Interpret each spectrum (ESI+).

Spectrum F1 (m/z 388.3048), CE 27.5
57.0702	12	C4H9+
60.0810	4
71.0855	17	C5H11+
85.0283	27	C4H5O2+
101.0595	14	C5H9O2+
111.0438	20	C6H7O2+
129.0543	80	C6H9O3+
145.0497	6	C6H9O4+
147.0648	100	C6H11O4+
388.3049	33	C21H42NO5+ (precursor)
-> Ion formula C21H42NO5+; adduct and structure open. Retention time: 4.2 min.

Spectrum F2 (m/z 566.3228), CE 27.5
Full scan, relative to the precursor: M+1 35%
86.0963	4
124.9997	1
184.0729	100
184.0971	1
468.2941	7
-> C30H49NO7P+ fits the precursor and fragments; [M+H]+ of C30H48NO7P. Structure not assigned. Retention time: 4.3 min.

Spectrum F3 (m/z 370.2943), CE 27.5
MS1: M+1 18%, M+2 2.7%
60.0810	14	C3H10N+
85.0283	100	C4H5O2+
111.0438	5	C6H7O2+
119.0103	10
120.9660	11
129.0544	13	C6H9O3+
147.0648	14	C6H11O4+
158.0436	11	C6H8NO4+
311.2210	10	C18H31O4+ (loss of C3H9N)
370.2942	60	C21H40NO4+ (precursor)
-> Lipid: CAR 14:1 (C21H39NO4, [M+H]+). Double-bond position and branching are not determined. Retention time: 4.2 min.

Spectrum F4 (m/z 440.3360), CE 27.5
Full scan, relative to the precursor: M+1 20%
60.0809	13	C3H10N+
81.0697	6	C6H9+
85.0283	81	C4H5O2+
87.0439	6	C4H7O2+
95.0851	8	C7H11+
109.1011	6	C8H13+
144.1016	6	C7H14NO2+
145.0497	14	C6H9O4+
219.2103	3
440.3358	100	C25H46NO5+ (precursor)
-> [M+H]+ of CAR 18:2;O, C25H45NO5 (rule-based lipid annotation). Retention time: 4.3 min.

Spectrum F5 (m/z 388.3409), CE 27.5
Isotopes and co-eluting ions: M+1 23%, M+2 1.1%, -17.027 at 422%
57.0702	12	C4H9+
60.0810	7
71.0855	22	C5H11+
85.0283	39	C4H5O2+
101.0595	16	C5H9O2+
111.0439	24	C6H7O2+
129.0544	98	C6H9O3+
145.0492	8	C6H9O4+
147.0648	100	C6H11O4+
311.2213	3
-> Ion formula C22H46NO4+; adduct and structure open. Retention time: 4.2 min.

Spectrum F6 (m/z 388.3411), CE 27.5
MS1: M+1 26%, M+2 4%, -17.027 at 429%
57.0702	11	C4H9+
60.0810	3
71.0855	23	C5H11+
85.0283	21	C4H5O2+
89.0596	3
101.0596	16	C5H9O2+
111.0439	24	C6H7O2+
129.0544	94	C6H9O3+
145.0492	4	C6H9O4+
147.0649	100	C6H11O4+
-> Ion formula C22H46NO4+; adduct and structure open. Retention time: 4.4 min.

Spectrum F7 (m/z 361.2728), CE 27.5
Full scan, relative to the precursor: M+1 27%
67.0544	85	C5H7+
79.0540	62	C6H7+
81.0698	98	C6H9+
91.0543	92	C7H7+
93.0700	77	C7H9+
95.0854	79	C7H11+
105.0697	76	C8H9+
119.0852	100	C9H11+
129.0542	83	C6H9O3+
133.1005	63	C10H13+
-> Ion formula C23H37O3+; adduct and structure open. Retention time: 4.3 min.

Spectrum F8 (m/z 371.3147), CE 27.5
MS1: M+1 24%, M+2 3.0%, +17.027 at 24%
55.0545	2	C4H7+
57.0702	17	C4H9+
71.0855	26	C5H11+
83.0490	3
85.0282	4
101.0595	29	C5H9O2+
111.0438	36	C6H7O2+
120.9658	3
129.0543	100	C6H9O3+
147.0648	97	C6H11O4+
-> Neutral formula C22H42O4 ([M+H]+); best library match Di(2-ethylhexyl) adipate, SMILES CCCCC(CC)COC(=O)CCCCC(=O)OCC(CC)CCCC. No standard was run, so an isomer is possible. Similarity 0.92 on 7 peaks. Retention time: 4.2 min.

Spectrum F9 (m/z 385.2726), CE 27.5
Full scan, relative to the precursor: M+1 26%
67.0543	100	C5H7+
79.0541	87	C6H7+
81.0697	99	C6H9+
91.0541	75	C7H7+
93.0697	77	C7H9+
105.0695	41	C8H9+
107.0854	40	C8H11+
127.1115	41	C8H15O+
145.1007	30	C11H13+
385.2720	30	C25H37O3+ (precursor)
-> Ion formula C25H37O3+; adduct and structure open. Retention time: 4.2 min.

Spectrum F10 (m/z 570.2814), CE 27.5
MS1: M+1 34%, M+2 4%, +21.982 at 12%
67.0544	18
79.0542	14
81.0698	12
91.0541	15	C7H7+
93.0698	21	C7H9+
95.0854	13	C7H11+
105.0695	12	C8H9+
107.0853	12	C8H11+
133.1007	11	C10H13+
385.2727	100	C25H37O3+
-> Tentative: LPS 22:6 (C28H44NO9P, [M+H]+). The chain is known only by its carbons and double bonds. Retention time: 4.2 min.

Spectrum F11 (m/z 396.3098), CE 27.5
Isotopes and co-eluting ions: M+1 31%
60.0811	17	C3H10N+
69.0698	6	C5H9+
83.0853	3
85.0283	100	C4H5O2+
95.0853	2
97.1009	3
109.1008	2
144.1015	5	C7H14NO2+
235.2043	2
396.3093	70	C23H42NO4+ (precursor)
-> Ion formula C23H42NO4+; adduct and structure open. Retention time: 4.1 min.

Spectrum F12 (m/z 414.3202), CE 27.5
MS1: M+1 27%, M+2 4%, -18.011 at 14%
60.0810	15	C3H10N+
81.0698	4	C6H9+
85.0283	81	C4H5O2+
95.0853	5	C7H11+
97.1011	4	C7H13+
109.1010	4	C8H13+
144.1015	4	C7H14NO2+
145.0492	17	C6H9O4+
211.2051	5	C14H27O+
414.3203	100	C23H44NO5+ (precursor)
-> CAR 16:1;O, C23H43NO5, [M+H]+; acylcarnitine by its class-specific fragments. The places of the oxygens and of any double bond are not determined. Retention time: 4.2 min.

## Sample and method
MS platform: Thermo Q Exactive Orbitrap
Method: positive mode
Run type: pooled QC
Run details: sample source: Heart; material: Heart; chromatography: Reversed phase; Imtakt Cadenza CD-C18 (150 x 2.1mm, 3um); genotype: WT
Title: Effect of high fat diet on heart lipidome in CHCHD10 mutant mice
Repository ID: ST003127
